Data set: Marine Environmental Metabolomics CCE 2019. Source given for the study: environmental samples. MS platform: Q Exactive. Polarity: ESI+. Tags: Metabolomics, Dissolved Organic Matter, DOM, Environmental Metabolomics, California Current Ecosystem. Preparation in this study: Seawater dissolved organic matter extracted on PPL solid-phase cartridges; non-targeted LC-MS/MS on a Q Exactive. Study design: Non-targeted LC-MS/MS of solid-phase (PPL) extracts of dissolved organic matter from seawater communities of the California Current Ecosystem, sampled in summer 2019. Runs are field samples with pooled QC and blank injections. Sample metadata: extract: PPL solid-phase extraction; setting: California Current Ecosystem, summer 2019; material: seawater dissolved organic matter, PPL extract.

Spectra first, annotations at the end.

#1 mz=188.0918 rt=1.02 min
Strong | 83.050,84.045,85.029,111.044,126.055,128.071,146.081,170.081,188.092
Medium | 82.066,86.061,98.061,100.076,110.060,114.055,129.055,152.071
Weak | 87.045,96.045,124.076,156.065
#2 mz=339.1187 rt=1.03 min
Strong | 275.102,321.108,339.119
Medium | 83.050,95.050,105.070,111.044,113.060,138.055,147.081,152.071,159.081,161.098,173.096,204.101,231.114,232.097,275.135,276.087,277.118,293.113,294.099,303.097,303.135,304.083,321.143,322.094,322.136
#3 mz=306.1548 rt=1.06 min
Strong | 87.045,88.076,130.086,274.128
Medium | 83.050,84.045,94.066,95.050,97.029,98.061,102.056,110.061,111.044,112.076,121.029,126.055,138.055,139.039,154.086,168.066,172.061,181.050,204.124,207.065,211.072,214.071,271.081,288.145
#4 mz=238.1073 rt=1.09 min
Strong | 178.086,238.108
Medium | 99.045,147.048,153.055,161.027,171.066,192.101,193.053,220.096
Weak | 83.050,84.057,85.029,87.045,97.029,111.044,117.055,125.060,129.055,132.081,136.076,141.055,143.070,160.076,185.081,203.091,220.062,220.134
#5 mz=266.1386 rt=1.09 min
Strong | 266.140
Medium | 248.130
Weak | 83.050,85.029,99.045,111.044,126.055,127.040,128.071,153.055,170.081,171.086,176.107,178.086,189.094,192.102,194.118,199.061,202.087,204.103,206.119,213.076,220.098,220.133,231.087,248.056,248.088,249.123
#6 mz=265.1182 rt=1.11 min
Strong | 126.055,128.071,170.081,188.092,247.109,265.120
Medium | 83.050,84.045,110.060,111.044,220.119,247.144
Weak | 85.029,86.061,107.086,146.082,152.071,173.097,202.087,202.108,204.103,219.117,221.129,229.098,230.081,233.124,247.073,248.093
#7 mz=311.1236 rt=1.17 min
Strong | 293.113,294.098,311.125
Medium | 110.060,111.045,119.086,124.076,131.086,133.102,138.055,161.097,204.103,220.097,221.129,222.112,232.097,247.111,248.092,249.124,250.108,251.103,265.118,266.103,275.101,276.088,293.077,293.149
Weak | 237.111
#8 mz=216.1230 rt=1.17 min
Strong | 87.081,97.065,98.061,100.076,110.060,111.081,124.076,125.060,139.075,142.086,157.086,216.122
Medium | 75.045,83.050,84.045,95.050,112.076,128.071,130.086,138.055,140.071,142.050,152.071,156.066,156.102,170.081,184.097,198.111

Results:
1 (188.0918): Composition C8H14NO4+; not identified further. Class: Organooxygen compounds. May be an in-source fragment. (p = 1.00).
Peak assignments: 82.066 = C5H8N+ | 83.050 = C5H7O+ | 84.045 = C4H6NO+ | 85.029 = C4H5O2+ | 86.061 = C4H8NO+ | 98.061 = C5H8NO+ (C3H6O3 lost) | 100.076 = C5H10NO+ (C3H4O3 lost) | 110.060 = C6H8NO+ (C2H6O3 lost) | 111.044 = C6H7O2+ (C2H7NO2 lost) | 114.055 = C5H8NO2+ (C3H6O2 lost) | 126.055 = C6H8NO2+ (C2H6O2 lost) | 128.071 = C6H10NO2+ (C2H4O2 lost) | 129.055 = C6H9O3+ (C2H5NO lost) | 146.081 = C6H12NO3+ (C2H2O lost) | 152.071 = C8H10NO2+ (2 H2O lost) | 156.065 = C7H10NO3+ (CH4O lost) | 170.081 = C8H12NO3+ (H2O lost) | 188.092 = C8H14NO4+ precursor
2 (339.1187): Composition C15H19N2O7+; not identified further.
Peak assignments: 83.050 = C5H7O+ | 95.050 = C6H7O+ | 105.070 = C8H9+ | 111.044 = C6H7O2+ | 113.060 = C6H9O2+ | 138.055 = C7H8NO2+ | 147.081 = C10H11O+ | 152.071 = C8H10NO2+ | 159.081 = C11H11O+ | 231.114 = C13H15N2O2+ | 232.097 = C13H14NO3+ | 275.102 = C11H17NO7+• | 276.087 = C14H14NO5+ (CH5NO2 lost) | 277.118 = C14H17N2O4+ (CH2O3 lost) | 294.099 = C14H16NO6+ (CH3NO lost) | 304.083 = C15H14NO6+ (H2O + NH3 lost) | 321.108 = C15H17N2O6+ (H2O lost) | 322.094 = C15H16NO7+ (NH3 lost) | 339.119 = C15H19N2O7+ precursor
3 (306.1548): Composition C13H24NO7+; not identified further. (p = 0.99).
Peak assignments: 83.050 = C5H7O+ | 84.045 = C4H6NO+ | 87.045 = C4H7O2+ | 88.076 = C4H10NO+ | 94.066 = C6H8N+ | 95.050 = C6H7O+ | 97.029 = C5H5O2+ | 98.061 = C5H8NO+ | 102.056 = C4H8NO2+ | 110.061 = C6H8NO+ | 111.044 = C6H7O2+ | 112.076 = C6H10NO+ | 121.029 = C7H5O2+ | 126.055 = C6H8NO2+ | 130.086 = C6H12NO2+ | 138.055 = C7H8NO2+ | 139.039 = C7H7O3+ | 154.086 = C8H12NO2+ | 168.066 = C8H10NO3+ | 172.061 = C7H10NO4+ | 204.124 = C9H18NO4+ | 207.065 = C11H11O4+ (C2H13NO3 lost) | 288.145 = C13H22NO6+ (H2O lost)
4 (238.1073): Composition C12H16NO4+; not identified further. (p = 1.00).
Peak assignments: 87.045 = C4H7O2+ | 99.045 = C5H7O2+ | 125.060 = C7H9O2+ | 143.070 = C7H11O3+ (C5H5NO lost) | 153.055 = C8H9O3+ (C4H7NO lost) | 160.076 = C10H10NO+ (C2H6O3 lost) | 171.066 = C8H11O4+ (C4H5N lost) | 178.086 = C10H12NO2+ (C2H4O2 lost) | 185.081 = C9H13O4+ (C3H3N lost) | 238.108 = C12H16NO4+ precursor
5 (266.1386): Composition C14H20NO4+; not identified further.
Peak assignments: 83.050 = C5H7O+ | 85.029 = C4H5O2+ | 99.045 = C5H7O2+ | 111.044 = C6H7O2+ | 126.055 = C6H8NO2+ | 127.040 = C6H7O3+ | 128.071 = C6H10NO2+ | 153.055 = C8H9O3+ | 170.081 = C8H12NO3+ (C6H8O lost) | 176.107 = C11H14NO+ (C3H6O3 lost) | 178.086 = C10H12NO2+ (C4H8O2 lost) | 192.102 = C11H14NO2+ (C3H6O2 lost) | 194.118 = C11H16NO2+ (C3H4O2 lost) | 202.087 = C12H12NO2+ (C2H8O2 lost) | 204.103 = C12H14NO2+ (C2H6O2 lost) | 206.119 = C12H16NO2+ (C2H4O2 lost) | 220.098 = C12H14NO3+ (C2H6O lost) | 248.130 = C14H18NO3+ (H2O lost) | 266.140 = C14H20NO4+ precursor
6 (265.1182): Composition C13H17N2O4+; not identified further. (p = 0.99).
Peak assignments: 83.050 = C5H7O+ | 84.045 = C4H6NO+ | 85.029 = C4H5O2+ | 86.061 = C4H8NO+ | 110.060 = C6H8NO+ | 111.044 = C6H7O2+ | 126.055 = C6H8NO2+ | 128.071 = C6H10NO2+ | 152.071 = C8H10NO2+ | 170.081 = C8H12NO3+ (C5H5NO lost) | 188.092 = C8H14NO4+ (C5H3N lost) | 202.087 = C12H12NO2+ (CH5NO2 lost) | 204.103 = C12H14NO2+ (CH3NO2 lost) | 221.129 = C12H17N2O2+ (CO2 lost) | 229.098 = C13H13N2O2+ (2 H2O lost) | 247.109 = C13H15N2O3+ (H2O lost) | 248.093 = C13H14NO4+ (NH3 lost) | 265.120 = C13H17N2O4+ precursor
7 (311.1236): Ion C14H19N2O6+, likely [M+H]+ of C14H18N2O6; structure open.
Peak assignments: 110.060 = C6H8NO+ | 111.045 = C6H7O2+ | 119.086 = C9H11+ | 124.076 = C7H10NO+ | 131.086 = C10H11+ | 133.102 = C10H13+ | 138.055 = C7H8NO2+ | 161.097 = C11H13O+ | 204.103 = C12H14NO2+ | 220.097 = C12H14NO3+ (C2H5NO3 lost) | 221.129 = C12H17N2O2+ (C2H2O4 lost) | 232.097 = C13H14NO3+ (CH5NO3 lost) | 248.092 = C13H14NO4+ (CH5NO2 lost) | 249.124 = C13H17N2O3+ (CH2O3 lost) | 250.108 = C13H16NO4+ (CH3NO2 lost) | 251.103 = C12H15N2O4+ (C2H4O2 lost) | 265.118 = C13H17N2O4+ (CH2O2 lost) | 266.103 = C13H16NO5+ (CH3NO lost) | 276.088 = C14H14NO5+ (H2O + NH3 lost) | 293.113 = C14H17N2O5+ (H2O lost) | 294.098 = C14H16NO6+ (NH3 lost) | 311.125 = C14H19N2O6+ precursor
8 (216.1230): Composition C10H18NO4+; not identified further.
Peak assignments: 75.045 = C3H7O2+ | 83.050 = C5H7O+ | 84.045 = C4H6NO+ | 87.081 = C5H11O+ | 95.050 = C6H7O+ | 97.065 = C6H9O+ | 98.061 = C5H8NO+ | 100.076 = C5H10NO+ | 110.060 = C6H8NO+ | 111.081 = C7H11O+ | 112.076 = C6H10NO+ | 124.076 = C7H10NO+ (C3H8O3 lost) | 125.060 = C7H9O2+ (C3H9NO2 lost) | 128.071 = C6H10NO2+ (C4H8O2 lost) | 130.086 = C6H12NO2+ (C4H6O2 lost) | 138.055 = C7H8NO2+ (C3H10O2 lost) | 139.075 = C8H11O2+ (C2H7NO2 lost) | 140.071 = C7H10NO2+ (C3H8O2 lost) | 142.050 = C6H8NO3+ (C4H10O lost) | 142.086 = C7H12NO2+ (C3H6O2 lost) | 152.071 = C8H10NO2+ (C2H8O2 lost) | 156.066 = C7H10NO3+ (C3H8O lost) | 156.102 = C8H14NO2+ (C2H4O2 lost) | 170.081 = C8H12NO3+ (C2H6O lost) | 184.097 = C9H14NO3+ (CH4O lost) | 216.122 = C10H18NO4+ precursor
